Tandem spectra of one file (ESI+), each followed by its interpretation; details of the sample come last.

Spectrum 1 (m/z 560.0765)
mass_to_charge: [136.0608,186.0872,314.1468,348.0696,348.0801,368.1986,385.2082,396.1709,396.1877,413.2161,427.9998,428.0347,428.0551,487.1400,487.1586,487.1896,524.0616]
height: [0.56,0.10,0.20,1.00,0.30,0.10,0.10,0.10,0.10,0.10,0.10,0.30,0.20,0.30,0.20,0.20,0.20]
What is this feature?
Composition C15H24N5O14P2+; not identified further. Class: Purine nucleotides. Observed at 7.2 min.
Candidates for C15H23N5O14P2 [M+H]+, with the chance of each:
- Adenosine 5'-diphosphoribose, Nc1ncnc2c1ncn2C1OC(COP(=O)(O)OP(=O)(O)OCC2OC(O)C(O)C2O)C(O)C1O: 0.37
- 1-(5-phospho-ribosyl)-5'-AMP, N=c1c2ncn(C3OC(COP(=O)(O)O)C(O)C3O)c2ncn1C1OC(COP(=O)(O)O)C(O)C1O: 0.05
- Nc1ncnc2c1ncn2C1OC(COP(=O)(OCC(O)C(O)C(O)C=O)OP(=O)(O)O)C(O)C1O: 0.05
- Nc1ncnc2c1ncn2C1OC(COP(=O)(O)OP(=O)(O)OCC(O)C(O)C(=O)CO)C(O)C1O: 0.03
- other: 0.50

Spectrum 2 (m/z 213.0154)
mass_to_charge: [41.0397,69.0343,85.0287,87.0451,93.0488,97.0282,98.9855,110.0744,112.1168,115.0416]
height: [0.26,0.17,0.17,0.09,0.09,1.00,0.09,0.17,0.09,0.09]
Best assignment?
Composition C5H10O7P+; not identified further. Observed at 7.2 min.
Candidates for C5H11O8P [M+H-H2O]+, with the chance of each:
- Ribulose 5-phosphate, O=C(CO)C(O)C(O)COP(=O)(O)O: 0.30
- Ribose 5-phosphate, O=P(O)(O)OCC1OC(O)C(O)C1O: 0.25
- other: 0.45
Assigned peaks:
- 97.0282 = C5H5O2+
- 87.0451 = C4H7O2+
- 85.0287 = C4H5O2+
- 69.0343 = C4H5O+
- 41.0397 = C3H5+

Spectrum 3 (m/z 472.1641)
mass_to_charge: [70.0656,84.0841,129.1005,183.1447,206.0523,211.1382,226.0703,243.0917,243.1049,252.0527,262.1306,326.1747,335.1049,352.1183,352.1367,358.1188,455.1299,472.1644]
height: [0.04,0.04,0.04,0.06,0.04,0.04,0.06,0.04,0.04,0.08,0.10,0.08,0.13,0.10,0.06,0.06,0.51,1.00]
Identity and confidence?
No confident match or formula. Observed at 7.2 min.

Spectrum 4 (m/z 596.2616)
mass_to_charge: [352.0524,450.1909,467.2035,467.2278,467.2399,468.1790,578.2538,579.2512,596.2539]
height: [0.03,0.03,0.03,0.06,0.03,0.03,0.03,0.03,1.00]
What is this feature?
Level 4: C33H34FN7OS | [M+H]+. Observed at 7.2 min.
Assigned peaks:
- 596.2539 = C33H35FN7OS+ (precursor)
- 578.2538 = C33H33FN7S+ (loss of H2O)

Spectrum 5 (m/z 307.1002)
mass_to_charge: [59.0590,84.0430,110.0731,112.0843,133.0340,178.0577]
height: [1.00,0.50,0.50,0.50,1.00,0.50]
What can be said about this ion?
Ion C11H16N4NaO5+, likely [M+Na]+ of C11H16N4O5; structure open. Class: Carboxylic acids and derivatives. This ion alone may not settle the call. Observed at 7.2 min.
Assigned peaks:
- 178.0577 = C6H9N3NaO2+
- 112.0843 = C3H11N3Na+
- 59.0590 = C2H7N2+

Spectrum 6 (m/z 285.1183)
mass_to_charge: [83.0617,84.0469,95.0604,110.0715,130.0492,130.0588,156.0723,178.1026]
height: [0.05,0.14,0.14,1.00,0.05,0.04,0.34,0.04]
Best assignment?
Ion C11H17N4O5+, likely [M+H]+ of C11H16N4O5; structure open. Class: Carboxylic acids and derivatives. Observed at 7.3 min.
Candidates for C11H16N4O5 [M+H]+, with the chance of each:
- Glutamylhistidine, NC(CCC(=O)O)C(=O)NC(Cc1c[nH]cn1)C(=O)O: 0.23
- other: 0.77
Assigned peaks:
- 130.0492 = C5H8NO3+
- 110.0715 = C5H8N3+
- 95.0604 = C5H7N2+
- 83.0617 = C4H7N2+

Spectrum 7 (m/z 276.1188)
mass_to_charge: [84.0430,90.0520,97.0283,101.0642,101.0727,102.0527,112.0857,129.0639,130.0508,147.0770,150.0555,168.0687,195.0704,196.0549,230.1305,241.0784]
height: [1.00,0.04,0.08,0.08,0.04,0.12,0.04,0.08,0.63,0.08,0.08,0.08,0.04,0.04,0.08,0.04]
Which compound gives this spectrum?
Composition C10H18N3O6+; not identified further. Class: Carboxylic acids and derivatives. Observed at 7.3 min.
Assigned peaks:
- 150.0555 = C8H8NO2+
- 147.0770 = C5H11N2O3+
- 130.0508 = C5H8NO3+
- 97.0283 = C5H5O2+
- 84.0430 = C4H6NO+

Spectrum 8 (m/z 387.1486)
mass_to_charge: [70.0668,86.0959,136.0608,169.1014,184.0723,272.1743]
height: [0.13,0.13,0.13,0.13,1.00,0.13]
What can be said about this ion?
Composition C13H28N2O9P+; not identified further. Observed at 7.3 min.
Candidates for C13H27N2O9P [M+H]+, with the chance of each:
- CC(=O)NC1C(OP(=O)([O-])OCC[N+](C)(C)C)OC(CO)C(O)C1O (in silico): 0.11
- other: 0.89
Assigned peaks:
- 184.0723 = C5H15NO4P+
- 169.1014 = C13H13+
- 136.0608 = C4H10NO4+
- 86.0959 = C5H12N+

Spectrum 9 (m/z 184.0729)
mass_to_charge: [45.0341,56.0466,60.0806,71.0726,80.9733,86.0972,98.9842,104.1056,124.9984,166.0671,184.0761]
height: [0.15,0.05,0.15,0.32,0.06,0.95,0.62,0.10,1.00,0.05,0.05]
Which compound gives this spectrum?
Composition C5H15NO4P+; not identified further. Observed at 7.3 min.
Assigned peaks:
- 124.9984 = C2H6O4P+ (loss of C3H9N)
- 104.1056 = C5H14NO+ (loss of HPO3)
- 98.9842 = H4O4P+ (loss of C5H11N)
- 86.0972 = C5H12N+ (loss of H3PO4)
- 80.9733 = H2O3P+
- 60.0806 = C3H10N+
- 45.0341 = C2H5O+

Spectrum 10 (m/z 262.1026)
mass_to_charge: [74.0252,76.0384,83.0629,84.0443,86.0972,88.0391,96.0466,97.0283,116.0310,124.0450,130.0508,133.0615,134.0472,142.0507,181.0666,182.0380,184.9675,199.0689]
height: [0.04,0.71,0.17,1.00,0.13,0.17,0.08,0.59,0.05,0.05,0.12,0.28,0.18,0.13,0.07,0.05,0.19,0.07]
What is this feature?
Ion C9H16N3O6+, likely [M+H]+ of C9H15N3O6; structure open. Class: Carboxylic acids and derivatives. Observed at 7.3 min.
Candidates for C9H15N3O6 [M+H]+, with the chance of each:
- NC(CCC(=O)NCC(=O)NCC(=O)O)C(=O)O: 0.19
- other: 0.81
Assigned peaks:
- 142.0507 = C6H8NO3+
- 133.0615 = C4H9N2O3+
- 130.0508 = C5H8NO3+
- 97.0283 = C5H5O2+
- 88.0391 = C3H6NO2+
- 86.0972 = C5H12N+
- 84.0443 = C4H6NO+
- 76.0384 = C2H6NO2+

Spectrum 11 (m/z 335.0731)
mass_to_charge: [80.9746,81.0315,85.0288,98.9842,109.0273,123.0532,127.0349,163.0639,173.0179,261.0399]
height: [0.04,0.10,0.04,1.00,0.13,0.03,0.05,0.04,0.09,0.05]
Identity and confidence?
Ion C9H20O11P+, likely [M+H]+ of C9H19O11P; structure open. Class: Glycerophospholipids. Observed at 7.3 min.
Candidates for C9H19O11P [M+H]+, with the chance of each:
- Glycerylphosphoinositol, O=P(O)(OCC(O)CO)OC1C(O)C(O)C(O)C(O)C1O: 0.39
- O=P(O)(OCC(O)CO)OC1OC(CO)C(O)C(O)C1O: 0.04
- O=P(O)(OC(CO)CO)OC1C(O)C(O)C(O)C(O)C1O (in silico): 0.03
- other: 0.54
Assigned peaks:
- 109.0273 = C6H5O2+
- 98.9842 = H4O4P+
- 80.9746 = H2O3P+

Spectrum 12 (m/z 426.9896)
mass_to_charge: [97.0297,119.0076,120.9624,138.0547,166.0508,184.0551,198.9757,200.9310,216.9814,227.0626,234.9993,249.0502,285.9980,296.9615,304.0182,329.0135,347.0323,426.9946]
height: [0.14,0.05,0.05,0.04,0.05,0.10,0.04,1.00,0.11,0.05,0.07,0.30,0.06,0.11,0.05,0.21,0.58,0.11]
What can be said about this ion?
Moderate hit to Uridine 5'-diphosphate, O=c1ccn(C2OC(COP(=O)(O)OP(=O)(O)O)C(O)C2O)c(=O)[nH]1; C9H14N2O12P2 as [M+Na]+. The formula is firmer than the structure. (Pyrimidine nucleotides). Observed at 7.3 min.
Assigned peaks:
- 426.9946 = C9H14N2NaO12P2+ (precursor)
- 329.0135 = C9H11N2NaO8P+ (loss of H3PO4)
- 227.0626 = C7H12N2NaO5+
- 119.0076 = C2H3N2O4+
- 97.0297 = C5H5O2+

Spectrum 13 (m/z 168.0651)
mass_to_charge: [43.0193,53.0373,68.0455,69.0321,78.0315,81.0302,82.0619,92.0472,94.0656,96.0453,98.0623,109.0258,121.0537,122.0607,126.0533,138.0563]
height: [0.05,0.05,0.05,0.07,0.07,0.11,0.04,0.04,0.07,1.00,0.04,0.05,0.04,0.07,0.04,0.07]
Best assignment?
Composition C8H10NO3+; not identified further. Observed at 7.3 min.
Assigned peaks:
- 122.0607 = C7H8NO+ (loss of CH2O2)
- 96.0453 = C5H6NO+ (loss of C3H4O2)
- 94.0656 = C6H8N+ (loss of C2H2O3)
- 69.0321 = C4H5O+ (loss of C4H5NO2)
- 53.0373 = C4H5+

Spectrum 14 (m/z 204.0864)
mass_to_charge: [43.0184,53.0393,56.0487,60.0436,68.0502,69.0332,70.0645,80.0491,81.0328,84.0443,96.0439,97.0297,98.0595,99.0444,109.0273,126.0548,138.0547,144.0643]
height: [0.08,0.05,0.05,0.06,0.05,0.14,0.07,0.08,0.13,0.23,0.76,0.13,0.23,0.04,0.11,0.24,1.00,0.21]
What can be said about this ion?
Composition C8H14NO5+; not identified further. Class: Organooxygen compounds. Observed at 7.3 min.
Assigned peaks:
- 144.0643 = C6H10NO3+ (loss of C2H4O2)
- 138.0547 = C7H8NO2+ (loss of CH6O3)
- 126.0548 = C6H8NO2+ (loss of C2H6O3)
- 109.0273 = C6H5O2+ (loss of C2H9NO3)
- 99.0444 = C5H7O2+
- 98.0595 = C5H8NO+
- 97.0297 = C5H5O2+
- 96.0439 = C5H6NO+
- 84.0443 = C4H6NO+
- 81.0328 = C5H5O+
- 80.0491 = C5H6N+
- 70.0645 = C4H8N+
- 69.0332 = C4H5O+
- 68.0502 = C4H6N+
- 60.0436 = C2H6NO+
- 56.0487 = C3H6N+
- 53.0393 = C4H5+
- 43.0184 = C2H3O+

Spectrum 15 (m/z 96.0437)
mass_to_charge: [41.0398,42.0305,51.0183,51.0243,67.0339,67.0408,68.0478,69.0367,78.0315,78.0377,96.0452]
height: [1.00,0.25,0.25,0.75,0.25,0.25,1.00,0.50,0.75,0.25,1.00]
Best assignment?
Ion C5H6NO+, likely [M+H]+ of C5H5NO; structure open. Observed at 7.4 min.
Assigned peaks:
- 96.0452 = C5H6NO+ (precursor)
- 68.0478 = C4H6N+ (loss of CO)
- 51.0243 = C4H3+ (loss of CH3NO)
- 41.0398 = C3H5+ (loss of C2HNO)

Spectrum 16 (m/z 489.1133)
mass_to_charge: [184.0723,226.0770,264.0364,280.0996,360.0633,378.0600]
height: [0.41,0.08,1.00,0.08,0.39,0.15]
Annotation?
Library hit: Citicoline; C14H26N4O11P2; [M+H]+; C[N+](C)(C)CCOP(=O)([O-])OP(=O)(O)OCC1OC(n2ccc(N)nc2=O)C(O)C1O. Stereochemistry is not determined. Belongs to Nucleosides, nucleotides, and analogues / Pyrimidine nucleotides. Observed at 7.4 min.

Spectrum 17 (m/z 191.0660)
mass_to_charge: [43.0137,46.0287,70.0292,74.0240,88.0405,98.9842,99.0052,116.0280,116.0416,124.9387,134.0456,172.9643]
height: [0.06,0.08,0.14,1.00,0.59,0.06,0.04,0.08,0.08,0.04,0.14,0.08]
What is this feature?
Ion C6H11N2O5+, likely [M+H]+ of C6H10N2O5; structure open. Class: Carboxylic acids and derivatives. Observed at 7.5 min.
Candidates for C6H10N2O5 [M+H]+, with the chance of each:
- Glycyl-dl-aspartic acid, NCC(=O)NC(CC(=O)O)C(=O)O: 0.23
- 2-amino-4-(2-aminoacetyl)oxy-4-oxobutanoic acid, NCC(=O)OC(=O)CC(N)C(=O)O: 0.10
- other: 0.67
Assigned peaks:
- 134.0456 = C4H8NO4+ (loss of C2H3NO)
- 88.0405 = C3H6NO2+
- 74.0240 = C2H4NO2+
- 70.0292 = C3H4NO+
- 46.0287 = CH4NO+

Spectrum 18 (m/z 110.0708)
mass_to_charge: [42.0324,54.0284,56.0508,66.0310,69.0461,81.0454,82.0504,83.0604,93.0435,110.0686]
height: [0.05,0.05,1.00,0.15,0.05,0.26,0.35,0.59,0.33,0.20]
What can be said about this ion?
Composition C5H8N3+; not identified further. Possibly formed in the source. Observed at 7.5 min.
Assigned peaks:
- 93.0435 = C5H5N2+ (loss of NH3)
- 83.0604 = C4H7N2+ (loss of HCN)
- 81.0454 = C4H5N2+ (loss of CH3N)
- 69.0461 = C3H5N2+ (loss of C2H3N)
- 56.0508 = C3H6N+ (loss of C2H2N2)
- 42.0324 = C2H4N+ (loss of C3H4N2)

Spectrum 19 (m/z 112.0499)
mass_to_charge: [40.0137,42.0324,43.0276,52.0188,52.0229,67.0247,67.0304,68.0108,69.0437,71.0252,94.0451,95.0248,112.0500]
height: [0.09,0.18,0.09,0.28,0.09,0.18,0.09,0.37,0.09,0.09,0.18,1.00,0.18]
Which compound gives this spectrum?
Composition C4H6N3O+; not identified further. Class: Diazines. Observed at 7.5 min.
Assigned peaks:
- 112.0500 = C4H6N3O+ (precursor)
- 95.0248 = C4H3N2O+ (loss of NH3)
- 71.0252 = C2H3N2O+ (loss of C2H3N)
- 69.0437 = C3H5N2+ (loss of HNCO)
- 67.0304 = C3H3N2+ (loss of CH3NO)
- 52.0188 = C3H2N+ (loss of CH4N2O)
- 42.0324 = C2H4N+ (loss of C2H2N2O)

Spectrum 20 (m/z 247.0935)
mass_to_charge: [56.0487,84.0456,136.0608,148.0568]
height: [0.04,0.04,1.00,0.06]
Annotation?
Composition C10H11N6O2+; not identified further. Observed at 7.6 min.
Candidates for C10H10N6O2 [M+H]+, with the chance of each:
- Nc1ncnc2c1ncn2C1CCC(=O)NC1=O (in silico): 0.09
- O=C1CCC(C(=O)Nc2ncnc3nc[nH]c23)N1 (in silico): 0.06
- other: 0.85
Assigned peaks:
- 136.0608 = C5H6N5+

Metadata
Sample origin: Homo sapiens
Acquired on: ABI Sciex 6600 TripleTOF
Sample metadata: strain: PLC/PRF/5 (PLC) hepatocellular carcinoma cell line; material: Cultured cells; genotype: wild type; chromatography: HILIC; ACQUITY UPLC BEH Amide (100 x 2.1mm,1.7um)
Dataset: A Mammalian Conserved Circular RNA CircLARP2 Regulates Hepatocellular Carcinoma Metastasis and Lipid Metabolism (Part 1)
